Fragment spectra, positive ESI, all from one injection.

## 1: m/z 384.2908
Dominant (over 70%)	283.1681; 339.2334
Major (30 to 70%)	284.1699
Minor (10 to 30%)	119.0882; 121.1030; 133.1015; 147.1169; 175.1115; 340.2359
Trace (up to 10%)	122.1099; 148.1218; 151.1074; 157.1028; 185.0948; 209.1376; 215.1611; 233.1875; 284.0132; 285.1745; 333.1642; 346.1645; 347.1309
Composition C25H38NO2+; not identified further. Likely class: Benzene and substituted derivatives. Confidence 0.97. Retention 287 s.
Annotated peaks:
  121.1030 C9H13+
  133.1015 C10H13+
  147.1169 C11H15+
  157.1028 C12H13+
  175.1115 C12H15O+
  185.0948 C13H13O+
  233.1875 C16H25O+
  283.1681 C19H23O2+
  339.2334 C23H31O2+

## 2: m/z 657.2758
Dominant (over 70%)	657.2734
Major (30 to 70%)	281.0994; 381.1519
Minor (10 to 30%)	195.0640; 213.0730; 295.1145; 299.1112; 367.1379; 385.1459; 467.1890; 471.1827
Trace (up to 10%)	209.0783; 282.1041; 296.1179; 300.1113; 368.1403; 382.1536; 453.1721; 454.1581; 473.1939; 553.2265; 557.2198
Ion C29H46NaO15+, likely [M+Na]+ of C29H46O15; structure open. Likely class: Carboxylic acids and derivatives. Confidence 0.97. Retention 307 s.
Annotated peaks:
  209.0783 C9H14NaO4+
  213.0730 C8H14NaO5+
  473.1939 C20H34NaO11+
  657.2734 precursor
Ranked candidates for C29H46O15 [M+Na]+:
  COC(=O)CC(C)OC(=O)CC(C)OC(=O)CC(C)OC(=O)CC(C)OC(=O)CC(C)OC(=O)CC(C)OC(=O)CC(C)O (in silico), p=18%
  none of these, p=82%

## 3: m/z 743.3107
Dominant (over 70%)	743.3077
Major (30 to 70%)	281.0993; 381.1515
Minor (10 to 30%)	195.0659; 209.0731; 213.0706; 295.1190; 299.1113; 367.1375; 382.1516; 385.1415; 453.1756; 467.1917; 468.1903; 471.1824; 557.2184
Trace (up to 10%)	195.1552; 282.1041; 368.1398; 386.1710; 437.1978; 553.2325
Ion C33H52NaO17+, likely [M+Na]+ of C33H52O17; structure open. Confidence 0.95. Retention 335 s.
Annotated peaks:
  195.0659 C10H11O4+
  213.0706 C17H9+
  295.1190 C15H19O6+
  743.3077 precursor
Ranked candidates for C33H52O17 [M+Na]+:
  COC(=O)CC(C)OC(=O)CC(C)OC(=O)CC(C)OC(=O)CC(C)OC(=O)CC(C)OC(=O)CC(C)OC(=O)CC(C)OC(=O)CC(C)O (in silico), p=16%
  none of these, p=84%

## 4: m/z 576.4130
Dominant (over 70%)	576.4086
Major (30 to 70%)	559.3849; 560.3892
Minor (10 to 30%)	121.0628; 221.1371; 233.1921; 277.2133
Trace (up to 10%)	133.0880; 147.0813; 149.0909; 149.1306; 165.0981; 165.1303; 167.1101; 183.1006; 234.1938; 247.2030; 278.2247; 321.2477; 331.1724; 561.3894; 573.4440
Composition C30H58NO9+; not identified further. Likely class: Benzene and substituted derivatives. Confidence 1.00. Retention 411 s.
Annotated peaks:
  147.0813 C10H11O+
  149.1306 C11H17+
  183.1006 C10H15O3+
  221.1371 C10H21O5+
  233.1921 C16H25O+
  247.2030 C17H27O+
  277.2133 C18H29O2+
  331.1724 C16H27O7+
  559.3849 C30H55O9+
  576.4086 precursor

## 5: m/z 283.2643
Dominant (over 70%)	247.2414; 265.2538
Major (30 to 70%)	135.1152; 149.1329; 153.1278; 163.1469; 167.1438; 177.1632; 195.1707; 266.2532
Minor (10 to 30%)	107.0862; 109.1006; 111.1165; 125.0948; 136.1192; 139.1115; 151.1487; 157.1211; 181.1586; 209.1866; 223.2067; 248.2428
Composition C18H35O2+; not identified further. Likely class: Fatty Acyls. Confidence 1.00. Retention 615 s.
Annotated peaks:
  107.0862 C8H11+
  109.1006 C8H13+
  111.1165 C8H15+
  125.0948 C8H13O+
  135.1152 C10H15+
  139.1115 C9H15O+
  149.1329 C11H17+
  151.1487 C11H19+
  153.1278 C10H17O+
  157.1211 C9H17O2+
  167.1438 C11H19O+
  181.1586 C12H21O+
  223.2067 C15H27O+
  247.2414 C18H31+
  265.2538 C18H33O+

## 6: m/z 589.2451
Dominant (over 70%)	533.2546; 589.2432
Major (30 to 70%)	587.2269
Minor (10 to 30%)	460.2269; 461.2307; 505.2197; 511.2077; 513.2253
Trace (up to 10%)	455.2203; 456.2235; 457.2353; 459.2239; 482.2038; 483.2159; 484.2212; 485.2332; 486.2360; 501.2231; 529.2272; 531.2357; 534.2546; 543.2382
Ion C35H33N4O5+, likely [M+H]+ of C35H32N4O5; structure open. Confidence 0.91. Retention 616 s.
Annotated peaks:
  482.2038 C29H28N3O4+
  484.2212 C29H30N3O4+
  505.2197 C31H29N4O3+
  513.2253 C33H29N4O2+
  529.2272 C33H29N4O3+
  531.2357 C33H31N4O3+
  533.2546 C33H33N4O3+
  543.2382 C34H31N4O3+
  589.2432 precursor
Ranked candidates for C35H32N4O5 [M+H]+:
  C=Cc1c(C)c2cc3nc(c4c5[nH]c(cc6nc(cc1[nH]2)C(C)=C6CC)c(C)c5C(=O)C4C(=O)OC)C(C=CC(=O)O)=C3C, p=39%
  none of these, p=61%

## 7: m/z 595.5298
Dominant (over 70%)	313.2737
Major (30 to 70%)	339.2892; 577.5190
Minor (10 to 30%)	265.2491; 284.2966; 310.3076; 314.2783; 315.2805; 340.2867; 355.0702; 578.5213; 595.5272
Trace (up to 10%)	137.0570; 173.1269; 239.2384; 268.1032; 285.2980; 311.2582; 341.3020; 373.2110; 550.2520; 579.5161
Best ion formula, uncertain: C37H71O5+. Retention 636 s.
Annotated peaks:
  239.2384 C16H31O+
  311.2582 C19H35O3+
  313.2737 C19H37O3+
  339.2892 C21H39O3+
  341.3020 C21H41O3+
  577.5190 C37H69O4+
  595.5272 precursor

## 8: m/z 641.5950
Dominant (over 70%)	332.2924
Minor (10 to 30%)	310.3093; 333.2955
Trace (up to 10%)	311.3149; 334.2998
Composition C40H78N2NaO2+; not identified further. Confidence 0.94. Retention 642 s.
Annotated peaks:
  310.3093 C20H40NO+

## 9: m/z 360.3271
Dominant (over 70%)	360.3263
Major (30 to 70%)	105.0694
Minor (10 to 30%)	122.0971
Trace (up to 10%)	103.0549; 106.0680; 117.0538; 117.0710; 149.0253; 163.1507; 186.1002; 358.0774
Ion C24H42NO+, likely [M+H]+ of C24H41NO; structure open. Confidence 0.92. Retention 650 s.
Annotated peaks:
  103.0549 C8H7+
  105.0694 C8H9+
  117.0710 C9H9+
  122.0971 C8H12N+
  360.3263 precursor
Ranked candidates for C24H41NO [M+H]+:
  C16 0 N-Acyl 2-phenylethylamine, CCCCCCCCCCCCCCCC(=O)NCCc1ccccc1, p=22%
  none of these, p=78%

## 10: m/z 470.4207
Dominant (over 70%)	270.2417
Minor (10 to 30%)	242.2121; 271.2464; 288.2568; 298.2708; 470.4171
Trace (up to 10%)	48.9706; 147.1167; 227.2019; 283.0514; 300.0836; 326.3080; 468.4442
Ion C28H56NO4+, likely [M+H]+ of C28H55NO4; structure open. Likely class: Fatty Acyls. Confidence 0.94. Retention 708 s.
Annotated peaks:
  147.1167 C11H15+
  227.2019 C14H27O2+
  242.2121 C14H28NO2+
  270.2417 C16H32NO2+
  288.2568 C16H34NO3+
  298.2708 C18H36NO2+
  470.4171 precursor
Ranked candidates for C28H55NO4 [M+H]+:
  2-[dodecanoyl(2-hydroxyethyl)amino]ethyl dodecanoate, CCCCCCCCCCCC(=O)OCCN(CCO)C(=O)CCCCCCCCCCC, p=43%
  2-(2-dodecanoyloxyethylamino)ethyl dodecanoate, CCCCCCCCCCCC(=O)OCCNCCOC(=O)CCCCCCCCCCC, p=8%
  none of these, p=49%

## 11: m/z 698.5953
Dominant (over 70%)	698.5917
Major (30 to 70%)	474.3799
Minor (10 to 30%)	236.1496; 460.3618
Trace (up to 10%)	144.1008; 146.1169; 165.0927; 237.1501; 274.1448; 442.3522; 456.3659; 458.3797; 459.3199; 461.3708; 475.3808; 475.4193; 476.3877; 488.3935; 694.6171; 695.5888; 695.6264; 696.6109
Ion C41H80NO7+, likely [M+H]+ of C41H79NO7; structure open. Likely class: Glycerolipids. Confidence 0.92. Retention 740 s.
Annotated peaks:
  144.1008 C7H14NO2+
  146.1169 C7H16NO2+
  165.0927 C10H13O2+
  236.1496 C10H22NO5+
  274.1448 C16H20NO3+
  442.3522 C25H48NO5+
  456.3659 C26H50NO5+
  458.3797 C26H52NO5+
  460.3618 C25H50NO6+
  474.3799 C26H52NO6+
  488.3935 C27H54NO6+
  698.5917 precursor

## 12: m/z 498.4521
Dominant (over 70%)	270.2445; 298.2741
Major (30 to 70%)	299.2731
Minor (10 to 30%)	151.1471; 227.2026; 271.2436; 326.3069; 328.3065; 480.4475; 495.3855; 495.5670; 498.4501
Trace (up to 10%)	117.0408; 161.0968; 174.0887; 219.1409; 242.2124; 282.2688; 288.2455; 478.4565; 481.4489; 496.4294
Composition C30H60NO4+; not identified further. Likely class: Fatty Acyls. Confidence 0.98. Retention 753 s.
Annotated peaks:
  151.1471 C11H19+
  161.0968 C11H13O+
  227.2026 C14H27O2+
  242.2124 C14H28NO2+
  270.2445 C16H32NO2+
  271.2436 C20H31+
  298.2741 C18H36NO2+
  326.3069 C20H40NO2+
  498.4501 precursor

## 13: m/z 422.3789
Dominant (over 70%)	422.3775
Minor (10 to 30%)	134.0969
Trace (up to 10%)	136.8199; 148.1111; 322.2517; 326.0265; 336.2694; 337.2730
Composition C30H48N+; not identified further. Confidence 0.99. Retention 787 s.
Annotated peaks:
  134.0969 C9H12N+
  148.1111 C10H14N+
  322.2517 C23H32N+
  336.2694 C24H34N+
  422.3775 precursor

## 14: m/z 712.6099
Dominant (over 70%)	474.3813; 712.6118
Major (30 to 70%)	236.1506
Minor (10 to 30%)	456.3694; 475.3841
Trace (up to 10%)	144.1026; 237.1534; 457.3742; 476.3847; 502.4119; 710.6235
Ion C42H82NO7+, likely [M+H]+ of C42H81NO7; structure open. Confidence 0.95. Retention 815 s.
Annotated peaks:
  144.1026 C7H14NO2+
  236.1506 C10H22NO5+
  456.3694 C26H50NO5+
  474.3813 C26H52NO6+
  712.6118 precursor

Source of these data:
Organism or sample type: Cyanobacteria
Mass spectrometer: maXis
Preparation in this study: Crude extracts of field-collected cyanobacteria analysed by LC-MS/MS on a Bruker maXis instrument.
Method: maXis LC-MS/MS
Material: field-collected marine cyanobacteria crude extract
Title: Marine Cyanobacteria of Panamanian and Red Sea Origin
Keywords: cyanobacteria
MassIVE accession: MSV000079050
